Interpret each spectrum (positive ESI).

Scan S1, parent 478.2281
+++ [> 30 %]: 69.0337 [C4H5O+] 85.0284 [C4H5O2+] 87.0441 [C4H7O2+] 97.0284 [C5H5O2+] 107.0491 [C7H7O+] 115.0390 [C5H7O3+] 133.0497 [C5H9O4+] 149.0598 [C9H9O2+] 149.0961 [C10H13O+]. ++ [10–30 %]: 86.0966 127.0392 [C6H7O3+] 145.0498 [C6H9O4+] 150.0763 [C5H12NO4+] 173.0965 [C12H13O+] 191.1071 [C12H15O2+] 203.0708 [C12H11O3+]. + [≤ 10 %]: 55.0547 [C4H7+] 57.0340 [C3H5O+] 81.0337 [C5H5O+] 84.0809 91.8893 131.0493 [C9H7O+] 173.0600 [C11H9O2+] 185.0965 [C13H13O+] 203.1067 [C13H15O2+] 215.1067 [C14H15O2+] 245.1178 [C15H17O3+] 259.0818 [C11H15O7+] 277.0923 [C11H17O8+].
Interpretation: Composition C21H36NO11+; not identified further. (p = 1.00). Retention time: 2.5 min.

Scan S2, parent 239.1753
+++ [> 30 %]: 239.1752 [C13H23N2O2+ (precursor)]. ++ [10–30 %]: 221.1647 [C13H21N2O+ (H2O lost)]. + [≤ 10 %]: 89.0597 95.0492 [C6H7O+] 99.0439 [C5H7O2+] 107.0856 [C8H11+] 109.0761 [C6H9N2+] 111.0805 [C7H11O+] 111.9846 123.0807 [C8H11O+] 133.0860 137.0966 [C9H13O+] 165.0908 [C10H13O2+ (C3H10N2 lost)] 193.1702 [C12H21N2+ (CH2O2 lost)] 198.0214 216.0315 221.1170 222.1686 223.1325.
Interpretation: Likely formula C13H22N2O2 ([M+H]+, ion C13H23N2O2+). (p = 0.73). Retention time: 2.6 min.

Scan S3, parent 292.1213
+++ [> 30 %]: 102.0914 [C5H12NO+] 122.0272 [C3H8NO2S+] 135.0806 [C9H11O+] 171.1016 [C9H15O3+] 203.0739 [C9H15O3S+ (C3H7NO2 lost)]. ++ [10–30 %]: 71.0857 [C5H11+] 76.0218 [C2H6NS+] 84.0808 [C5H10N+] 93.0699 [C7H9+] 99.0441 [C5H7O2+] 99.0804 [C6H11O+] 107.0856 [C8H11+] 132.0116 [C4H6NO2S+] 153.0912 [C9H13O2+] 274.1107 [C12H20NO4S+ (H2O lost)] 292.1208 [C12H22NO5S+ (precursor)]. + [≤ 10 %]: 55.0547 [C4H7+] 67.0546 [C5H7+] 79.0544 [C6H7+] 105.0007 [C3H5O2S+] 105.0700 [C8H9+] 107.0492 [C7H7O+] 109.0649 [C7H9O+] 109.1013 [C8H13+] 111.0442 [C6H7O2+] 117.0699 [C9H9+] 125.0961 [C8H13O+] 133.0651 [C9H9O+] 137.0461 149.0599 [C9H9O2+] 172.1054 175.0788 [C8H15O2S+] 193.0861 [C11H13O3+ (CH9NO2S lost)] 204.0774 228.1052 [C11H18NO2S+ (CH2O2 + H2O lost)] 239.1279.
Interpretation: Likely formula C12H21NO5S ([M+H]+, ion C12H22NO5S+). (p = 0.85). Retention time: 2.8 min.

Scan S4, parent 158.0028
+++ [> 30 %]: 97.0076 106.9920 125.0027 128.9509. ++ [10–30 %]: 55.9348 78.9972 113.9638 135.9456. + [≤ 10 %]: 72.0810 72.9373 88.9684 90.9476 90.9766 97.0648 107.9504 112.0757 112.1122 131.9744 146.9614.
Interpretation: Unassigned. Retention time: 3.3 min.

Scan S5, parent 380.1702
+++ [> 30 %]: 201.0914 [C13H13O2+]. ++ [10–30 %]: 85.0285 [C4H5O2+] 202.0945. + [≤ 10 %]: 91.8886 99.0441 [C5H7O2+] 127.0394 [C6H7O3+] 145.0500 [C6H9O4+] 180.0876 [C6H14NO5+] 183.0812 [C13H11O+] 215.1279 [C11H19O4+].
Interpretation: Likely formula C19H22O7 ([M+NH4]+, ion C19H26NO7+). (p = 0.99). Retention time: 3.4 min.
Candidates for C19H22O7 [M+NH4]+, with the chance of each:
COc1ccc(-c2ccc(OC3OC(CO)C(O)C(O)C3O)cc2)cc1, p=9%
COc1cccc(-c2ccc(OC3OC(CO)C(O)C(O)C3O)cc2)c1, p=5%
COc1ccccc1-c1ccc(OC2OC(CO)C(O)C(O)C2O)cc1, p=5%
something else, p=81%

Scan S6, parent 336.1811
+++ [> 30 %]: 130.0653 [C9H8N+] 176.0707 [C10H10NO2+]. ++ [10–30 %]: 222.0760 [C11H12NO4+]. + [≤ 10 %]: 83.0856 [C6H11+] 109.0647 [C7H9O+] 126.0915 [C7H12NO+] 146.0966 [C10H12N+] 166.0864 [C9H12NO2+] 177.0744 192.1020 [C11H14NO2+] 210.1125 [C11H16NO3+] 290.1745 [C17H24NO3+ (CH2O2 lost)] 326.1558 336.1832 [C18H26NO5+ (precursor)].
Interpretation: Likely formula C18H25NO5 ([M+H]+, ion C18H26NO5+). (p = 0.96). Retention time: 3.4 min.
Candidates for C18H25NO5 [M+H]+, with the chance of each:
CCCCCC(=O)CC(NC(Cc1ccccc1)C(=O)O)C(=O)O (in silico), p=17%
something else, p=83%

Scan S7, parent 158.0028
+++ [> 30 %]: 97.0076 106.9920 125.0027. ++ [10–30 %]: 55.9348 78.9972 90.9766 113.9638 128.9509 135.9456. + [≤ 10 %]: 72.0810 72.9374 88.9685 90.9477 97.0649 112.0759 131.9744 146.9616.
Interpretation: Not annotated. Retention time: 3.5 min.

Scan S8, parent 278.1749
+++ [> 30 %]: 86.0964 [C5H12N+] 278.1748 [C16H24NO3+ (precursor)]. + [≤ 10 %]: 87.0998 112.0757 [C6H10NO+] 149.0597 [C9H9O2+] 168.1383 [C10H18NO+] 193.0862 [C11H13O3+ (C5H11N lost)].
Interpretation: Composition C16H24NO3+; not identified further. (p = 1.00). Retention time: 3.6 min.

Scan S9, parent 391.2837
+++ [> 30 %]: 149.0234 [C8H5O3+] 355.2630 [C24H35O2+ (2 H2O lost)]. ++ [10–30 %]: 71.0857 [C5H11+] 81.0700 [C6H9+] 135.1170 [C10H15+] 337.2524 [C24H33O+ (3 H2O lost)] 356.2663. + [≤ 10 %]: 57.0703 [C4H9+] 93.0699 [C7H9+] 95.0856 [C7H11+] 105.0699 [C8H9+] 107.0855 [C8H11+] 109.1012 [C8H13+] 121.1014 [C9H13+] 133.1013 [C10H13+] 147.1169 [C11H15+] 150.0267 159.1167 [C12H15+] 161.1324 [C12H17+] 167.0338 [C8H7O4+] 227.1790 [C17H23+] 245.1531 [C16H21O2+] 247.1694 [C16H23O2+] 273.1848 [C18H25O2+] 309.2572 [C23H33+ (CH6O4 lost)] 319.2423 [C24H31+ (H8O4 lost)] 338.2563 373.2734 [C24H37O3+ (H2O lost)].
Interpretation: Composition C24H39O4+; not identified further. (p = 1.00). Retention time: 3.8 min.

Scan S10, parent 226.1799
+++ [> 30 %]: 81.0700 [C6H9+] 83.0856 [C6H11+] 90.9766 95.0855 [C7H11+] 97.1012 [C7H13+] 107.0855 [C8H11+] 121.1013 [C9H13+] 163.1480 [C12H19+ (CH5NO2 lost)] 180.1748 [C12H22N+ (CH2O2 lost)] 209.1536 [C13H21O2+ (NH3 lost)] 226.1800 [C13H24NO2+ (precursor)]. ++ [10–30 %]: 55.0547 [C4H7+] 57.0703 [C4H9+] 67.0545 [C5H7+] 69.0702 [C5H9+] 79.0543 [C6H7+] 93.0698 [C7H9+] 97.0648 [C6H9O+] 109.1013 [C8H13+] 111.0804 [C7H11O+] 123.0805 [C8H11O+] 124.1122 [C8H14N+] 125.0962 [C8H13O+] 135.1171 [C10H15+ (C3H9NO2 lost)] 149.0597 149.1325 [C11H17+ (C2H7NO2 lost)] 169.0862 173.1328 [C13H17+ (2 H2O + NH3 lost)] 181.1779 208.1696 [C13H22NO+ (H2O lost)] 210.1569. + [≤ 10 %]: 71.0494 [C4H7O+] 85.0648 [C5H9O+] 135.0998 149.0960 [C10H13O+ (C3H11NO lost)] 181.1586 [C12H21O+ (CH3NO lost)].
Interpretation: Composition C13H24NO2+; not identified further. (p = 0.98). Retention time: 3.8 min.

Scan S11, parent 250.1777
+++ [> 30 %]: 250.1776 [C13H25NNaO2+ (precursor)]. ++ [10–30 %]: 59.0496 [C3H7O+]. + [≤ 10 %]: 67.0545 [C5H7+] 95.0855 [C7H11+].
Interpretation: Composition C13H25NNaO2+; not identified further. Another ion of the same compound would help confirm this. (p = 0.98). Retention time: 4.0 min.

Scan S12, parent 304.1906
+++ [> 30 %]: 86.0964 [C5H12N+] 304.1906 [C18H26NO3+ (precursor)]. ++ [10–30 %]: 112.0757 [C6H10NO+] 123.0441 [C7H7O2+] 182.1542 [C11H20NO+] 201.0912 [C13H13O2+]. + [≤ 10 %]: 87.0998 90.9766 180.1020 [C10H14NO2+] 183.0806 219.1012 [C13H15O3+ (C5H11N lost)].
Interpretation: Composition C18H26NO3+; not identified further. (p = 1.00). Retention time: 4.1 min.

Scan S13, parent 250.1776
+++ [> 30 %]: 250.1775 [C13H25NNaO2+ (precursor)]. ++ [10–30 %]: 59.0495 [C3H7O+] 91.8891. + [≤ 10 %]: 57.0703 [C4H9+] 69.0358 78.9812 81.0701 [C6H9+] 90.9765 95.0854 [C7H11+] 109.1014 [C8H13+] 123.0806 [C8H11O+] 163.7946 164.9302.
Interpretation: Composition C13H25NNaO2+; not identified further. Another ion of the same compound would help confirm this. (p = 0.98). Retention time: 4.4 min.

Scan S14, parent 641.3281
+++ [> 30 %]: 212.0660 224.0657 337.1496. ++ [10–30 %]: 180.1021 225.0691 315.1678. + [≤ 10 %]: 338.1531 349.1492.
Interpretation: Not annotated. Retention time: 4.5 min.

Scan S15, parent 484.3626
+++ [> 30 %]: 413.3048 [C27H41O3+ (H9NO3 lost)] 414.3081 431.3158 [C27H43O4+ (2 H2O + NH3 lost)]. ++ [10–30 %]: 159.1166 [C12H15+] 180.1019 [C10H14NO2+] 432.3194. + [≤ 10 %]: 89.0597 95.0856 [C7H11+] 101.0598 [C5H9O2+] 107.0857 [C8H11+] 109.1013 [C8H13+] 113.0962 [C7H13O+] 121.1014 [C9H13+] 135.1172 [C10H15+] 145.1014 [C11H13+] 147.1171 [C11H15+] 161.1324 [C12H17+] 173.1328 [C13H17+] 201.1647 [C15H21+] 213.1639 [C16H21+] 227.1796 [C17H23+] 367.2990 [C26H39O+].
Interpretation: Likely formula C27H46O6 ([M+NH4]+, ion C27H50NO6+). (p = 0.97). Retention time: 4.5 min.
Candidates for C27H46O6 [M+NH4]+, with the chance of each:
CC(CCC(O)C(C)C(=O)O)C1CCC2C3C(O)CC4CC(O)CCC4(C)C3CC(O)C12C, p=13%
CC(CCCC(C)(O)C(=O)O)C1CCC2C3C(O)CC4CC(O)CCC4(C)C3CC(O)C12C, p=11%
CC(CCC(O)C(C)C(=O)O)C1C(O)CC2C3C(O)CC4CC(O)CCC4(C)C3CCC21C, p=3%
something else, p=73%

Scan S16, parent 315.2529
+++ [> 30 %]: 81.0700 [C6H9+] 95.0855 [C7H11+] 109.1013 [C8H13+] 261.2213 [C18H29O+ (3 H2O lost)] 279.2318 [C18H31O2+ (2 H2O lost)]. ++ [10–30 %]: 67.0545 [C5H7+] 69.0702 [C5H9+] 79.0544 [C6H7+] 83.0858 [C6H11+] 93.0699 [C7H9+] 97.1014 [C7H13+] 107.0858 [C8H11+] 119.0860 [C9H11+] 121.1013 [C9H13+] 123.1169 [C9H15+] 131.0861 [C10H11+] 133.1016 [C10H13+] 135.1173 [C10H15+] 147.1173 [C11H15+] 149.0601 149.1329 [C11H17+] 161.1327 [C12H17+] 243.2112 [C18H27+ (H8O4 lost)] 280.2348 297.2429 [C18H33O3+ (H2O lost)]. + [≤ 10 %]: 71.0494 [C4H7O+] 96.0890 97.0649 [C6H9O+] 99.0807 [C6H11O+] 111.0807 [C7H11O+] 111.1170 [C8H15+] 137.1328 [C10H17+] 139.1119 [C9H15O+] 175.1488 262.2248 298.2471.
Interpretation: Likely formula C18H34O4 ([M+H]+, ion C18H35O4+). (p = 0.79). Retention time: 4.6 min.
Candidates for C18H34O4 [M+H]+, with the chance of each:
18-hydroxy-(9,10)-epoxy-octadecanoate, O=C(O)CCCCCCCC1OC1CCCCCCCCO, p=10%
something else, p=90%

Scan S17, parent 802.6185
+++ [> 30 %]: 357.2787 [C24H37O2+]. ++ [10–30 %]: 339.2684 [C24H35O+] 358.2820 413.2664. + [≤ 10 %]: 81.0700 [C6H9+] 135.1169 [C10H15+] 149.1328 [C11H17+] 161.1325 [C12H17+] 175.1483 [C13H19+] 189.1639 [C14H21+] 195.1383 [C12H19O2+] 215.1794 [C16H23+] 221.1533 [C14H21O2+] 243.2106 [C18H27+] 247.1693 [C16H23O2+] 321.2579 [C24H33+] 375.2904 [C24H39O3+].
Interpretation: Composition C48H84NO8+; not identified further. Another ion of the same compound would help confirm this. (p = 0.98). Retention time: 5.0 min.

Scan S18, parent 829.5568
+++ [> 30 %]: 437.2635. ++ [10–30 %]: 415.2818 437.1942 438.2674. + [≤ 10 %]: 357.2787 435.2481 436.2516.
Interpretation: Unknown. Retention time: 5.0 min.

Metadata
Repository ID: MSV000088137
